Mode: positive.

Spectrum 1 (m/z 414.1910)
183.1173 24 C14H15+
211.1120 100 C15H15O+
212.1180 31
213.1274 22 C15H17O+
239.1065 28 C16H15O2+ (C7H13NO4 lost)
308.1647 14 C20H22NO2+ (C3H6O4 lost)
318.1490 15 C21H20NO2+ (C2H8O4 lost)
336.1595 53 C21H22NO3+ (C2H6O3 lost)
354.1702 28 C21H24NO4+ (C2H4O2 lost)
364.1545 13 C22H22NO4+ (CH6O2 lost)
Interpretation: Likely formula C23H27NO6 ([M+H]+, ion C23H28NO6+). Retention 9.9 min.

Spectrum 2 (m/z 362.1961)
83.0500 90 C5H7O+
105.0705 19 C8H9+
115.0757 11 C6H11O2+
139.0757 24 C8H11O2+
165.0912 100 C10H13O2+ (C10H15NO3 lost)
166.0945 12
175.0754 9 C11H11O2+ (C9H17NO3 lost)
181.0861 21 C10H13O3+ (C10H15NO2 lost)
255.1382 12 C17H19O2+ (C3H9NO3 lost)
345.1700 21 C20H25O5+ (NH3 lost)
Interpretation: Likely formula C20H24O5 ([M+NH4]+, ion C20H28NO5+). Retention 9.9 min.

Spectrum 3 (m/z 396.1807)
105.0705 46 C8H9+
121.0653 35 C8H9O+
170.0448 71 C7H8NO4+
211.1122 45 C15H15O+ (C8H11NO4 lost)
213.1276 28 C15H17O+ (C8H9NO4 lost)
239.1068 40 C16H15O2+ (C7H11NO3 lost)
263.1068 33 C18H15O2+ (C5H11NO3 lost)
318.1491 100 C21H20NO2+ (C2H6O3 lost)
336.1597 89 C21H22NO3+ (C2H4O2 lost)
364.1544 31 C22H22NO4+ (CH4O lost)
Interpretation: The ion is C23H26NO5+. Retention 10.0 min.

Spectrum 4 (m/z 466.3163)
105.0705 29 C8H9+
135.0808 31 C9H11O+
227.0834 46
319.2430 19 C24H31+ (C2H13NO6 lost)
337.2524 45 C24H33O+ (C2H11NO5 lost)
339.2683 22 C24H35O+ (C2H9NO5 lost)
353.2477 100 C24H33O2+ (C2H11NO4 lost)
354.2497 28
412.2849 47 C26H38NO3+ (3 H2O lost)
413.2726 19
Interpretation: glycocholic acid, CC(CCC(=O)NCC(=O)O)C1CCC2C3C(O)CC4CC(O)CCC4(C)C3CC(O)C12C or a close isomer (C26H43NO6, [M+H]+). Likely class: Steroids and steroid derivatives. Retention 10.0 min.
Chance of each structure for C26H43NO6 [M+H]+: 0.27 glycocholic acid, CC(CCC(=O)NCC(=O)O)C1CCC2C3C(O)CC4CC(O)CCC4(C)C3CC(O)C12C; 0.10 CC(CCC(=O)NCC(=O)O)C1CCC2C3(O)CCC4CC(O)CCC4(C)C3CC(O)C12C; 0.07 CC(CCC(=O)O)C1CCC2C3C(O)CC4CC(OC(=O)CN)CCC4(C)C3CC(O)C12C; 0.06 glycohyocholic acid, CC(CCC(=O)NCC(=O)O)C1CCC2C3C(O)C(O)C4CC(O)CCC4(C)C3CCC12C; 0.05 CC(CCC(=O)NCC(=O)O)C1CCC2C3CC(O)C4CC(O)CCC4(C)C3CC(O)C12C; 0.45 not listed

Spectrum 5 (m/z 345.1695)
83.0500 21 C5H7O+
109.0289 13 C6H5O2+
139.0757 22 C8H11O2+
165.0912 100 C10H13O2+ (C10H12O3 lost)
166.0947 12
181.0862 11 C10H13O3+ (C10H12O2 lost)
255.1378 11 C17H19O2+ (C3H6O3 lost)
299.1642 10 C19H23O3+ (CH2O2 lost)
301.1435 16 C18H21O4+ (C2H4O lost)
345.1694 18 C20H25O5+ precursor
Interpretation: The ion is C20H25O5+. Retention 10.1 min.

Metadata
Sample origin: Fusarium fujikuroi
Mass spectrometer: Q Exactive
Material: culture extract
Treatment: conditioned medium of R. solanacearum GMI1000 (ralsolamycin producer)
Medium: low-nitrogen ICI medium (6 mM NH4NO3)
Title: Fusarium
MassIVE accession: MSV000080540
